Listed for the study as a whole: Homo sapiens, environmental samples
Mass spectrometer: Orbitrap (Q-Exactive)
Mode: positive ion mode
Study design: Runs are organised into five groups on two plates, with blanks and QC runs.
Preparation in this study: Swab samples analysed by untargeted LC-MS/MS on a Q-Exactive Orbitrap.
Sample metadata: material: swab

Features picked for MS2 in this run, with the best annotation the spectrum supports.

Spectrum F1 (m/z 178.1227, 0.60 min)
81.071; I=80 (C6H9+)
83.049; I=41 (C5H7O+)
85.029; I=47
91.055; I=141 (C7H7+)
95.050; I=48 (C6H7O+)
99.081; I=36 (C6H11O+)
105.070; I=52 (C8H9+)
109.065; I=78 (C7H9O+)
119.049; I=429 (C8H7O+)
120.054; I=34
127.077; I=33
133.065; I=45 (C9H9O+)
133.101; I=35 (C10H13+)
137.060; I=111
146.997; I=35
147.044; I=146
151.076; I=52
161.060; I=53
162.091; I=63 (C10H12NO+)
172.954; I=39
173.013; I=38
178.123; I=999 (C11H16NO+ precursor)
-> Ion formula C11H16NO+; adduct and structure open.

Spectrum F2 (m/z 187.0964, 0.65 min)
81.070; I=999 (C6H9+)
83.050; I=189 (C5H7O+)
87.045; I=523 (C4H7O2+)
88.022; I=213
95.050; I=380 (C6H7O+)
95.086; I=309 (C7H11+)
97.065; I=294 (C6H9O+)
99.044; I=751 (C5H7O2+)
99.081; I=381 (C6H11O+)
109.065; I=481 (C7H9O+)
111.044; I=199 (C6H7O2+)
115.039; I=332 (C5H7O3+)
123.081; I=408
123.946; I=222
125.060; I=368 (C7H9O2+)
127.075; I=427 (C7H11O2+)
137.023; I=272
141.091; I=955 (C8H13O2+)
151.075; I=305 (C9H11O2+)
163.940; I=240
169.086; I=259 (C9H13O3+)
187.095; I=249 (C9H15O4+ precursor)
-> Best formula C9H14O4 as [M+H]+; not identified further.

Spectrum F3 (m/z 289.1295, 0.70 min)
86.098; I=20
95.051; I=18
95.062; I=20
111.044; I=35 (C6H7O2+)
123.044; I=66 (C7H7O2+)
127.039; I=31 (C6H7O3+)
135.044; I=126 (C8H7O2+)
139.039; I=87 (C7H7O3+)
151.039; I=49 (C8H7O3+)
174.105; I=20
176.118; I=116 (C10H14N3+)
191.061; I=19
212.071; I=134 (C13H10NO2+)
213.077; I=22
230.049; I=22
230.081; I=629 (C13H12NO3+)
231.085; I=107
244.112; I=26
257.114; I=26
271.119; I=144 (C14H15N4O2+)
272.125; I=25
289.129; I=999 (C14H17N4O3+ precursor)
-> Likely formula C14H16N4O3 ([M+H]+, ion C14H17N4O3+).

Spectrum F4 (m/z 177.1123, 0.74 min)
79.055; I=17
81.070; I=69 (C6H9+)
91.055; I=19
95.086; I=72 (C7H11+)
97.065; I=999 (C6H9O+)
98.068; I=71
119.049; I=70
123.081; I=99
128.951; I=16
141.091; I=754 (C8H13O2+)
142.094; I=90
146.961; I=12
147.044; I=13
159.101; I=11
-> Likely formula C8H16O4 ([M+H]+, ion C8H17O4+).
Structure candidates for C8H16O4 [M+H]+, most likely first: CC(O)C1(O)CCC(O)OC1C (in silico) 0.18 | 2,3-Dihydropyrenophorolic acid, CC(O)CCC(O)CCC(=O)O 0.04 | none of these 0.78

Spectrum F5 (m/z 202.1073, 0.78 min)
86.061; I=699 (C4H8NO+)
87.045; I=146 (C4H7O2+)
97.065; I=126 (C6H9O+)
98.061; I=152 (C5H8NO+)
99.044; I=999 (C5H7O2+)
101.060; I=139 (C5H9O2+)
104.071; I=236 (C4H10NO2+)
109.065; I=309 (C7H9O+)
111.044; I=151 (C6H7O2+)
113.098; I=100
125.060; I=105 (C7H9O2+)
125.096; I=84
127.075; I=127 (C7H11O2+)
129.055; I=101 (C6H9O3+)
138.091; I=87 (C8H12NO+)
139.075; I=104 (C8H11O2+)
155.107; I=168
156.138; I=217
166.086; I=223 (C9H12NO2+)
167.070; I=188 (C9H11O3+)
184.097; I=396 (C9H14NO3+)
185.081; I=81 (C9H13O4+)
-> Ion formula C9H16NO4+; adduct and structure open. Possibly formed in the source.

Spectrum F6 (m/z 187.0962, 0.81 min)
79.055; I=103 (C6H7+)
81.070; I=693 (C6H9+)
85.065; I=118 (C5H9O+)
88.022; I=163
95.050; I=104 (C6H7O+)
95.086; I=220 (C7H11+)
97.065; I=141 (C6H9O+)
99.044; I=124 (C5H7O2+)
99.081; I=429 (C6H11O+)
109.065; I=399 (C7H9O+)
111.045; I=94 (C6H7O2+)
123.081; I=421
123.946; I=111
127.075; I=359 (C7H11O2+)
141.091; I=999 (C8H13O2+)
142.095; I=104
142.123; I=233
151.075; I=190 (C9H11O2+)
163.940; I=144
169.086; I=329 (C9H13O3+)
181.951; I=120
187.098; I=135 (C9H15O4+ precursor)
-> Likely formula C9H14O4 ([M+H]+, ion C9H15O4+).

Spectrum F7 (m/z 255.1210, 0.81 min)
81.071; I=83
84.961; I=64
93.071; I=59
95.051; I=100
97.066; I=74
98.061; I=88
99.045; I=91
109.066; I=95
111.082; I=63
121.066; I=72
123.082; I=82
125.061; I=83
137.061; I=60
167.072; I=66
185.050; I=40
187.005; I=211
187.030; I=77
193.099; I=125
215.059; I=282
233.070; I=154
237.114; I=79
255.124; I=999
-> No confident match or formula.

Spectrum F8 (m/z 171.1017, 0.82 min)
79.056; I=229
81.070; I=515 (C6H9+)
83.050; I=346 (C5H7O+)
89.071; I=818
93.070; I=367 (C7H9+)
95.050; I=461 (C6H7O+)
97.065; I=283 (C6H9O+)
99.045; I=232 (C5H7O2+)
99.081; I=216 (C6H11O+)
109.065; I=604 (C7H9O+)
111.044; I=693 (C6H7O2+)
111.081; I=999 (C7H11O+)
125.060; I=277 (C7H9O2+)
125.098; I=218
127.075; I=287 (C7H11O2+)
130.967; I=324
137.060; I=560 (C8H9O2+)
139.039; I=357
148.977; I=922
149.941; I=234
153.091; I=816 (C9H13O2+)
155.070; I=312 (C8H11O3+)
-> Likely formula C9H14O3 ([M+H]+, ion C9H15O3+).
